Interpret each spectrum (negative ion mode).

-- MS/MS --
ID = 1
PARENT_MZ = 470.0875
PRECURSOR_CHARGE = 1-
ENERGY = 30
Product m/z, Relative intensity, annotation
67.9712, 0.105, 
67.9754, 0.094, 
71.0138, 0.042, C3H3O2-
85.0298, 0.052, C4H5O2-
89.9216, 0.028, 
113.0244, 0.099, C5H5O3-
134.0614, 0.204, C8H8NO-
175.0249, 0.067, C6H7O6-
198.0231, 1.000, C8H8NO3S-
236.9844, 0.034, 
241.9886, 0.030, 
294.0555, 0.656, C12H12N3O4S-
294.0862, 0.042, 
385.0381, 0.053, 
428.8571, 0.033, 
470.0886, 0.158, precursor
ID: Ion C18H20N3O10S-, likely [M-H]- of C18H21N3O10S; structure open. Class: Organooxygen compounds. Eluted at 417 s.
Possible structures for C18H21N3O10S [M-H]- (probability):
- CC(=O)Nc1ccc(S(=O)(=O)N(c2cc(C)on2)C2OC(C(=O)O)C(O)C(O)C2O)cc1 (in silico) (0.12)
- not listed (0.88)

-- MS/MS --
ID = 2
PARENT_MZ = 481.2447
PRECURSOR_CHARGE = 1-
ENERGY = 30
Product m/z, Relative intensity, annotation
59.0139, 0.195, C2H3O2-
71.0139, 0.170, C3H3O2-
89.0244, 0.229, C3H5O3-
101.0244, 0.116, C4H5O3-
113.0051, 0.034, 
113.0244, 0.068, C5H5O3-
119.0349, 0.115, C4H7O4-
202.8946, 0.033, 
301.1799, 0.048, C19H25O3-
334.8479, 0.033, 
351.8893, 0.037, 
481.2440, 1.000, precursor
ID: Ion C25H37O9-, likely [M-H]- of C25H38O9; structure open. Eluted at 421 s.
Possible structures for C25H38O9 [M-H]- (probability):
- 2-Glucopyranosylatractyligenin, C=C1C2CCC3C4(C)CC(OC5OC(CO)C(O)C(O)C5O)CC(C(=O)O)C4CCC3(C2)C1O (0.11)
- Fraxinuacidoside, CC1=CC(C2=C(C)CCC(OC3OC(CO)C(O)C(O)C3O)C2(C)C)C(C=C(C)C(=O)O)OC1 (0.11)
- not listed (0.78)

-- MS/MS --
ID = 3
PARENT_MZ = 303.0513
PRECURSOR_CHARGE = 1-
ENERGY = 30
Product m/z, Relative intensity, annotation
57.0346, 0.013, C3H5O-
96.9599, 0.020, 
102.9563, 0.011, 
107.0137, 0.024, 
116.1170, 0.009, 
123.0448, 0.036, C7H7O2-
125.0242, 0.148, C6H5O3-
137.0243, 0.057, C7H5O3-
146.0459, 0.025, 
149.0243, 0.015, C8H5O3-
151.0039, 0.118, 
152.0111, 0.041, C7H4O4-•
165.0193, 0.089, C8H5O4-
175.0402, 0.037, C10H7O3-
178.9985, 0.062, 
181.1344, 0.012, 
187.1450, 0.011, 
199.0398, 0.028, C12H7O3-
204.2220, 0.012, 
217.0502, 0.024, C12H9O4-
241.0501, 0.025, C14H9O4-
257.0456, 0.013, C14H9O5-
285.0400, 0.055, C15H9O6-
296.7226, 0.011, 
303.0512, 1.000, precursor
ID: Composition C15H11O7-; not identified further. Class: Flavonoids. Eluted at 421 s.

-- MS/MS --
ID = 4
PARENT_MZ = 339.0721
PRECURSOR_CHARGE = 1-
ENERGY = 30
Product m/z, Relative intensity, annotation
59.0138, 0.076, C2H3O2-
68.0665, 0.036, 
68.9980, 0.030, 
73.0295, 0.086, C3H5O2-
84.9931, 0.055, C3HO3-
101.0242, 0.125, C4H5O3-
112.9879, 1.000, C4HO4-
165.0556, 0.346, C9H9O3-
173.0092, 0.026, 
179.0714, 0.076, C10H11O3-
189.0193, 0.081, 
207.0665, 0.079, C11H11O4-
339.0708, 0.023, precursor
ID: Ion C15H15O9-, likely [M-H]- of C15H16O9; structure open. Eluted at 425 s.

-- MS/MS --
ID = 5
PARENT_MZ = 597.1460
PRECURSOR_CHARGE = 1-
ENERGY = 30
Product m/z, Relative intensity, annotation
57.0346, 0.093, C3H5O-
85.0295, 1.000, C4H5O2-
111.0088, 0.140, C5H3O3-
121.0293, 0.029, 
129.0192, 0.365, C5H5O4-
147.0299, 0.055, C5H7O5-
151.0400, 0.023, 
153.0559, 0.056, C8H9O3-
173.0091, 0.186, C6H5O6-
191.0201, 0.054, C6H7O7-
197.0459, 0.168, C9H9O5-
225.0767, 0.142, C11H13O5-
265.0713, 0.046, C13H13O6-
293.1024, 0.032, 
327.0738, 0.053, 
357.1009, 0.024, 
371.0620, 0.135, C15H15O11-
386.0395, 0.032, 
399.0923, 0.136, C17H19O11-
417.1049, 0.027, 
442.8631, 0.020, 
503.1407, 0.022, 
597.1456, 0.041, precursor
ID: Level 4: C26H30O16 | [M-H]-. Eluted at 426 s.

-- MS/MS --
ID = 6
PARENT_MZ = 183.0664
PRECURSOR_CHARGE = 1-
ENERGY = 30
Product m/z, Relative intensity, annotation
56.9538, 0.197, 
89.0292, 0.253, 
119.0504, 0.405, C8H7O-
121.0659, 0.423, C8H9O-
165.0561, 1.000, C9H9O3-
ID: Ion C9H11O4-, likely [M-H]- of C9H12O4; structure open. Eluted at 427 s.
Possible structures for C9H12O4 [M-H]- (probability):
- 3-[(5S,6R)-5,6-dihydroxycyclohexa-1,3-dienyl]propanoic acid, O=C(O)CCC1=CC=CC(O)C1O (0.25)
- 4-ethyl-5,6-dihydroxycyclohexa-1,3-diene-1-carboxylic acid, CCC1=CC=C(C(=O)O)C(O)C1O (0.08)
- 3-(3,4-dihydroxycyclohexa-1,5-dien-1-yl)propanoic acid, O=C(O)CCC1=CC(O)C(O)C=C1 (0.06)
- Asperlactone, CC(O)C1C=C(C2OC2C)C(=O)O1 (0.04)
- O=C1OCCC2C1=C(CO)CC2O (0.04)
- not listed (0.53)

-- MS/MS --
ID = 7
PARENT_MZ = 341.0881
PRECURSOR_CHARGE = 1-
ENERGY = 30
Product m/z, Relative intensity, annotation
71.0138, 0.188, C3H3O2-
82.9985, 0.023, 
115.0041, 0.077, C4H3O4-
116.0716, 0.028, 
133.0133, 0.028, 
143.0513, 0.027, 
151.0407, 0.063, C8H7O3-
165.0558, 0.039, 
166.0635, 0.048, 
183.1375, 0.023, 
225.0546, 0.031, 
225.0771, 1.000, C11H13O5-
341.0907, 0.047, precursor
ID: Ion C15H17O9-, likely [M-H]- of C15H18O9; structure open. Eluted at 427 s.
Possible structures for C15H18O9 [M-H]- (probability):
- COc1cc(CCC(=O)OC(CC(=O)O)C(=O)O)cc(OC)c1O (in silico) (0.21)
- not listed (0.79)

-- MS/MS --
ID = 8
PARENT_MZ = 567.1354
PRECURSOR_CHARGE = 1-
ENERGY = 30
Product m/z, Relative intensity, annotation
57.0345, 0.100, C3H5O-
61.9026, 0.028, 
71.0139, 0.028, 
85.0295, 1.000, C4H5O2-
111.0088, 0.121, C5H3O3-
129.0193, 0.462, C5H5O4-
136.0532, 0.035, 
147.0300, 0.064, C5H7O5-
153.0561, 0.069, C8H9O3-
173.0094, 0.145, C6H5O6-
191.0200, 0.069, C6H7O7-
195.0660, 0.215, C10H11O4-
197.0449, 0.135, C9H9O5-
265.0701, 0.058, 
325.0935, 0.036, 
327.0727, 0.069, C14H15O9-
369.0824, 0.167, C16H17O10-
371.0622, 0.122, C15H15O11-
387.0944, 0.048, C16H19O11-
499.8508, 0.036, 
567.1349, 0.069, precursor
ID: Best ion formula, uncertain: C25H27O15-. Eluted at 427 s.

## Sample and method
Instrument: Thermo Scientific Q Exactive Plus
Accession: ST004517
